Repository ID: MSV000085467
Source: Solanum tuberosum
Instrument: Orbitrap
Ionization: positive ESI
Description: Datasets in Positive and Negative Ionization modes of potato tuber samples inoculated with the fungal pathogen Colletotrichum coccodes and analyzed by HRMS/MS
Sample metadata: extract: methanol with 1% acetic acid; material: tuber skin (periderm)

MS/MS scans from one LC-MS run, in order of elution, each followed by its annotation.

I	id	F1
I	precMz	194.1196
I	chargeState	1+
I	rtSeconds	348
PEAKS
    58.067=19
    96.104=3
    107.050=5 <C7H7O+>
    135.045=72 <C8H7O2+>
    194.119=100 <C11H16NO2+ precursor>
Annotation: Composition C11H16NO2+; not identified further.

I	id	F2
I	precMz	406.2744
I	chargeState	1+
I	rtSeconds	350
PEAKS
    81.071=8 <C6H9+>
    91.055=11 <C7H7+>
    93.071=6 <C7H9+>
    95.087=9 <C7H11+>
    107.087=13 <C8H11+>
    119.087=14 <C9H11+>
    120.082=81 <C8H10N+>
    121.066=20 <C8H9O+>
    147.118=12 <C11H15+>
    149.134=11 <C11H17+>
    174.093=12
    175.100=7
    187.150=8
    200.081=6
    240.139=8 <C16H18NO+>
    266.155=14 <C18H20NO+>
    287.203=9 <C19H27O2+>
    388.266=12 <C27H34NO+>
    406.277=100 <C27H36NO2+ precursor>
Annotation: Formula C27H35NO2 ([M+H]+), rings plus double bonds: 11. No structure assigned.

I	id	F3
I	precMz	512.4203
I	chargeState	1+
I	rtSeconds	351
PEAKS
    78.887=4
    89.060=100 <C4H9O2+>
    108.991=4
    133.085=44 <C6H13O3+>
    177.111=10
    283.175=6 <C12H27O7+>
    327.200=46 <C14H31O8+>
    409.231=4
    482.399=5
    512.416=11 <C26H58NO8+ precursor>
Annotation: Likely formula C26H54O8 ([M+NH4]+, ion C26H58NO8+). Class: Organooxygen compounds.
Structure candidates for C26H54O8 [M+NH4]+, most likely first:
30% Dodecylheptaglycol, CCCCCCCCCCCCOCCOCCOCCOCCOCCOCCOCCO
5% CCCCCCCCCCC(C)OCCOCCOCCOCCOCCOCCOCCO (in silico)
65% something else

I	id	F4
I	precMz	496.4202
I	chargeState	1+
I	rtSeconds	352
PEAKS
    59.901=2
    87.045=5 <C4H7O2+>
    89.060=100
    103.040=2
    133.086=39
    143.157=2
    177.113=10
    283.175=56 <C12H27O7+>
    283.205=4
    418.794=2
    454.345=2
    496.421=5 <C26H58NO7+ precursor>
Annotation: Likely formula C26H54O7 ([M+NH4]+, ion C26H58NO7+). Class: Organooxygen compounds.
Structure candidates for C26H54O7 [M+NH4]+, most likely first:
30% 3,6,9,12,15,18-Hexaoxadotriacontan-1-ol, CCCCCCCCCCCCCCOCCOCCOCCOCCOCCOCCO
7% CCCCCCCCCCCCC(C)OCCOCCOCCOCCOCCOCCO (in silico)
63% something else

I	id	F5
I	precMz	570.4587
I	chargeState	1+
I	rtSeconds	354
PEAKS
    57.071=2
    71.086=1
    85.102=1
    87.045=4
    89.060=100 <C4H9O2+>
    91.076=1
    107.071=4 <C4H11O3+>
    131.070=1
    133.086=51 <C6H13O3+>
    177.112=13 <C8H17O4+>
    221.139=1
    239.149=2
    283.175=1
    327.202=2
    371.228=45 <C16H35O9+>
    553.430=3
    570.460=20 <C29H64NO9+ precursor>
Annotation: Likely formula C29H60O9 ([M+NH4]+, ion C29H64NO9+). Class: Organooxygen compounds.
Structure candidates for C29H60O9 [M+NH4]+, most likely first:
26% CCCCCCCCCCCC(C)OCCOCCOCCOCCOCCOCCOCCOCCO
14% CCCCCCCCCCCCCOCCOCCOCCOCCOCCOCCOCCOCCO
4% CCCCCCCCCCC(CC)OCCOCCOCCOCCOCCOCCOCCOCCO (in silico)
3% CCCCCCC(CCCCCC)OCCOCCOCCOCCOCCOCCOCCOCCO (in silico)
53% something else

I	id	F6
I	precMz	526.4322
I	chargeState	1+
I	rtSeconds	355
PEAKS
    57.071=2
    71.086=2
    87.045=3
    89.060=100
    107.071=3
    131.070=1
    133.086=49
    145.910=1
    177.112=12
    221.138=2
    239.150=3
    283.175=2
    294.221=1
    327.202=51 <C14H31O8+>
    509.401=2
    526.434=12 <C27H60NO8+ precursor>
Annotation: Likely formula C27H56O8 ([M+NH4]+, ion C27H60NO8+). Class: Organooxygen compounds.
Structure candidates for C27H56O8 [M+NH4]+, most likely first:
19% CCCCCCCCCCCCCOCCOCCOCCOCCOCCOCCOCCO
10% CCCCCCCCCCCC(C)OCCOCCOCCOCCOCCOCCOCCO (in silico)
71% something else

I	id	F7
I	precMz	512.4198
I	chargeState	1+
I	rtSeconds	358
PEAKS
    60.914=5
    71.087=5
    89.061=100 <C4H9O2+>
    133.087=44 <C6H13O3+>
    160.049=5
    177.113=9 <C8H17O4+>
    217.860=5
    327.205=56 <C14H31O8+>
    396.004=5
    443.528=5
    512.416=12 <C26H58NO8+ precursor>
Annotation: Likely formula C26H54O8 ([M+NH4]+, ion C26H58NO8+). Class: Organooxygen compounds.
Structure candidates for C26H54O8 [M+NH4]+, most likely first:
30% Dodecylheptaglycol, CCCCCCCCCCCCOCCOCCOCCOCCOCCOCCOCCO
5% CCCCCCCCCCC(C)OCCOCCOCCOCCOCCOCCOCCO (in silico)
65% something else

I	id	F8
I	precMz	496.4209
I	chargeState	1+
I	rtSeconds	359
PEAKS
    57.071=3
    70.959=1
    71.086=6 <C5H11+>
    85.102=3
    87.045=2
    89.060=100
    91.970=2
    107.071=3
    133.086=40
    142.986=1
    177.112=13
    195.123=2
    239.149=2
    283.175=51 <C12H27O7+>
    292.073=1
    448.660=1
    479.391=8
    496.421=8 <C26H58NO7+ precursor>
Annotation: Likely formula C26H54O7 ([M+NH4]+, ion C26H58NO7+). Class: Organooxygen compounds.
Structure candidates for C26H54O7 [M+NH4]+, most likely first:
30% 3,6,9,12,15,18-Hexaoxadotriacontan-1-ol, CCCCCCCCCCCCCCOCCOCCOCCOCCOCCOCCO
7% CCCCCCCCCCCCC(C)OCCOCCOCCOCCOCCOCCO (in silico)
63% something else

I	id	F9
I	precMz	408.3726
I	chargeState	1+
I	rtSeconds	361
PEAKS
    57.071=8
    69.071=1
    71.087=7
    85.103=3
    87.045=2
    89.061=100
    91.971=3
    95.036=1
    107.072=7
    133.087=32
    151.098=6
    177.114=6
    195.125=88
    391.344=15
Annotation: No confident match or formula.

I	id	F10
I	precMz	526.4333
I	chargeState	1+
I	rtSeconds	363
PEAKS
    57.071=2
    71.086=2
    73.066=1
    85.102=1
    87.045=4
    89.061=100
    103.040=2
    107.071=4
    133.086=58
    177.113=11
    283.177=2
    327.202=59 <C14H31O8+>
    468.116=1
    509.406=4 <C27H57O8+>
    526.433=16 <C27H60NO8+ precursor>
Annotation: Likely formula C27H56O8 ([M+NH4]+, ion C27H60NO8+). Class: Organooxygen compounds.
Structure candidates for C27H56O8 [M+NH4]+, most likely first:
19% CCCCCCCCCCCCCOCCOCCOCCOCCOCCOCCOCCO
10% CCCCCCCCCCCC(C)OCCOCCOCCOCCOCCOCCOCCO (in silico)
71% something else

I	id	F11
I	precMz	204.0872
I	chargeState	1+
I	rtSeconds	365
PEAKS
    60.045=36 <C2H6NO+>
    61.029=9 <C2H5O2+>
    68.050=22 <C4H6N+>
    84.045=20 <C4H6NO+>
    85.029=10 <C4H5O2+>
    96.045=58 <C5H6NO+>
    97.029=60 <C5H5O2+>
    98.061=5 <C5H8NO+>
    110.061=14 <C6H8NO+>
    114.055=100 <C5H8NO2+>
    115.039=5 <C5H7O3+>
    126.055=55 <C6H8NO2+>
    134.963=4
    138.055=19 <C7H8NO2+>
    144.066=12 <C6H10NO3+>
    145.050=4 <C6H9O4+>
    156.066=5 <C7H10NO3+>
    162.908=4
    167.128=4
    168.066=18 <C8H10NO3+>
    186.076=14 <C8H12NO4+>
    204.087=89 <C8H14NO5+ precursor>
Annotation: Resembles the [M+H-H2O]+ spectrum of Glucosamine (NC1C(O)OC(CO)C(O)C1O, m/z 162.0761); the precursor differs by +C2H2O. (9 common, 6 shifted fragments) That gives C8H14NO5+. The scaffold is a hypothesis.

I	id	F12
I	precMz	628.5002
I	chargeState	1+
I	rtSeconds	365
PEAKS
    52.020=1
    57.071=4 <C4H9+>
    69.071=1 <C5H9+>
    71.086=5 <C5H11+>
    73.065=2 <C4H9O+>
    85.102=4 <C6H13+>
    87.045=7 <C4H7O2+>
    89.060=100 <C4H9O2+>
    89.865=1
    107.071=6 <C4H11O3+>
    131.070=2 <C6H11O3+>
    133.086=44 <C6H13O3+>
    177.112=11 <C8H17O4+>
    358.039=2
    415.254=36 <C18H39O10+>
    608.343=2
    611.468=4
    628.499=27 <C32H70NO10+ precursor>
Annotation: Level 3: related to the [M+NH4]+ ion of Polidocanol, CCCCCCCCCCCCOCCOCCOCCOCCOCCOCCOCCOCCOCCO, with +C2H4 (+28.0313 Da). 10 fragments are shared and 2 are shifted. Formula C32H66O10, [M+NH4]+. The link is tentative.

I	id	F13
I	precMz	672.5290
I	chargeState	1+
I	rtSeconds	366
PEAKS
    57.071=4 <C4H9+>
    71.086=6 <C5H11+>
    73.066=3
    85.102=3
    87.045=8 <C4H7O2+>
    89.060=100 <C4H9O2+>
    107.071=3
    117.092=3
    119.834=3
    133.086=50 <C6H13O3+>
    165.011=2
    177.098=3
    177.112=14 <C8H17O4+>
    272.929=3
    432.087=3
    459.280=34 <C20H43O11+>
    532.717=3
    672.526=28 <C34H74NO11+ precursor>
Annotation: Likely formula C34H70O11 ([M+NH4]+, ion C34H74NO11+). Class: Organooxygen compounds.
Structure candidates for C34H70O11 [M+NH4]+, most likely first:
28% CCCCCCCCCCCCCCOCCOCCOCCOCCOCCOCCOCCOCCOCCOCCO
5% CCCCCCCCCCCCC(C)OCCOCCOCCOCCOCCOCCOCCOCCOCCOCCO (in silico)
67% something else

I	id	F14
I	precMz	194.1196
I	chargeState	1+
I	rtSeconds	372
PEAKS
    58.067=19
    107.051=6
    135.045=72 <C8H7O2+>
    176.073=1
    194.119=100 <C11H16NO2+ precursor>
Annotation: Composition C11H16NO2+; not identified further.

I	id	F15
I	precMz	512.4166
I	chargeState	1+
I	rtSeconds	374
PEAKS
    53.083=4
    87.045=4
    87.904=4
    89.060=100 <C4H9O2+>
    133.086=56 <C6H13O3+>
    177.113=8 <C8H17O4+>
    283.174=8
    286.881=5
    289.725=5
    327.201=64 <C14H31O8+>
    339.024=4
    373.139=4
    495.390=8 <C26H55O8+>
    512.415=10 <C26H58NO8+ precursor>
Annotation: Likely formula C26H54O8 ([M+NH4]+, ion C26H58NO8+). Class: Organooxygen compounds.
Structure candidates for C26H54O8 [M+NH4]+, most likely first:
30% Dodecylheptaglycol, CCCCCCCCCCCCOCCOCCOCCOCCOCCOCCOCCO
5% CCCCCCCCCCC(C)OCCOCCOCCOCCOCCOCCOCCO (in silico)
65% something else

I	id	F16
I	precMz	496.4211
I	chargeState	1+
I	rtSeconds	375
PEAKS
    57.071=3
    71.086=3
    73.065=1
    85.102=2
    87.045=2
    89.061=100
    91.964=2
    98.133=1
    103.040=3
    107.071=5 <C4H11O3+>
    133.086=40
    151.097=1
    177.113=12
    195.123=2
    239.150=2
    283.176=57 <C12H27O7+>
    297.155=2
    447.347=1
    479.396=4 <C26H55O7+>
    496.424=6 <C26H58NO7+ precursor>
Annotation: Likely formula C26H54O7 ([M+NH4]+, ion C26H58NO7+). Class: Organooxygen compounds.
Structure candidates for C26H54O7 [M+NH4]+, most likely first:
30% 3,6,9,12,15,18-Hexaoxadotriacontan-1-ol, CCCCCCCCCCCCCCOCCOCCOCCOCCOCCOCCO
7% CCCCCCCCCCCCC(C)OCCOCCOCCOCCOCCOCCO (in silico)
63% something else

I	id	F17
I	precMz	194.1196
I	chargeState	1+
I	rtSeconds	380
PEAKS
    53.009=1
    58.066=20
    83.097=1
    107.051=6 <C7H7O+>
    111.093=1
    112.042=1
    135.045=71 <C8H7O2+>
    135.118=1
    153.115=1
    175.121=1
    194.119=100 <C11H16NO2+ precursor>
Annotation: Composition C11H16NO2+; not identified further.

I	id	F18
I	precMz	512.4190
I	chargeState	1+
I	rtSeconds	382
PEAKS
    86.006=4
    87.045=4
    89.061=100 <C4H9O2+>
    133.087=47 <C6H13O3+>
    177.113=10 <C8H17O4+>
    327.204=47 <C14H31O8+>
    489.215=4
    512.419=13 <C26H58NO8+ precursor>
Annotation: Likely formula C26H54O8 ([M+NH4]+, ion C26H58NO8+). Class: Organooxygen compounds.
Structure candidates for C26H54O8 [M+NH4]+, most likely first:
30% Dodecylheptaglycol, CCCCCCCCCCCCOCCOCCOCCOCCOCCOCCOCCO
5% CCCCCCCCCCC(C)OCCOCCOCCOCCOCCOCCOCCO (in silico)
65% something else

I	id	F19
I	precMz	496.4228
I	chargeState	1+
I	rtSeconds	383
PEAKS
    57.071=3
    71.087=1
    73.066=1
    85.102=2
    87.045=5 <C4H7O2+>
    89.061=100
    103.040=4
    107.071=5 <C4H11O3+>
    133.087=48
    148.046=1
    177.113=10
    184.227=1
    195.124=2
    239.150=2
    283.176=62 <C12H27O7+>
    297.157=2
    301.376=1
    466.802=1
    479.394=4
    496.427=5 <C26H58NO7+ precursor>
Annotation: Likely formula C26H54O7 ([M+NH4]+, ion C26H58NO7+). Class: Organooxygen compounds.
Structure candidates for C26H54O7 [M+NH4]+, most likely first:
30% 3,6,9,12,15,18-Hexaoxadotriacontan-1-ol, CCCCCCCCCCCCCCOCCOCCOCCOCCOCCOCCO
7% CCCCCCCCCCCCC(C)OCCOCCOCCOCCOCCOCCO (in silico)
63% something else

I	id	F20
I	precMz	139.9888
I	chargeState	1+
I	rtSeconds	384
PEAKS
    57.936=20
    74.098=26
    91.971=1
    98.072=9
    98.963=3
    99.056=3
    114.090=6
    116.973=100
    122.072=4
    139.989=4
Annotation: Not annotated.

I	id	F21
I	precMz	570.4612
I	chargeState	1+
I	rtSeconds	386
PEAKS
    57.071=1
    71.087=1
    85.102=1
    87.045=4
    89.061=100 <C4H9O2+>
    107.071=4
    131.071=1
    133.087=46 <C6H13O3+>
    177.113=13 <C8H17O4+>
    239.151=1
    283.176=2
    327.204=1
    371.230=45 <C16H35O9+>
    511.983=1
    570.462=19 <C29H64NO9+ precursor>
Annotation: Likely formula C29H60O9 ([M+NH4]+, ion C29H64NO9+). Class: Organooxygen compounds.
Structure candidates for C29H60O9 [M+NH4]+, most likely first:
26% CCCCCCCCCCCC(C)OCCOCCOCCOCCOCCOCCOCCOCCO
14% CCCCCCCCCCCCCOCCOCCOCCOCCOCCOCCOCCOCCO
4% CCCCCCCCCCC(CC)OCCOCCOCCOCCOCCOCCOCCOCCO (in silico)
3% CCCCCCC(CCCCCC)OCCOCCOCCOCCOCCOCCOCCOCCO (in silico)
53% something else

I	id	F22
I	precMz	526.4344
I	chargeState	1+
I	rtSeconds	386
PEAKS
    57.071=2
    71.087=2
    85.102=2
    87.045=5 <C4H7O2+>
    89.061=100
    107.071=3
    133.087=52
    177.113=11
    221.140=1
    239.150=2
    283.177=2
    327.203=53 <C14H31O8+>
    509.406=4 <C27H57O8+>
    516.656=1
    526.435=13 <C27H60NO8+ precursor>
Annotation: Likely formula C27H56O8 ([M+NH4]+, ion C27H60NO8+). Class: Organooxygen compounds.
Structure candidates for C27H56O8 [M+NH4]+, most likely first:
19% CCCCCCCCCCCCCOCCOCCOCCOCCOCCOCCOCCO
10% CCCCCCCCCCCC(C)OCCOCCOCCOCCOCCOCCOCCO (in silico)
71% something else
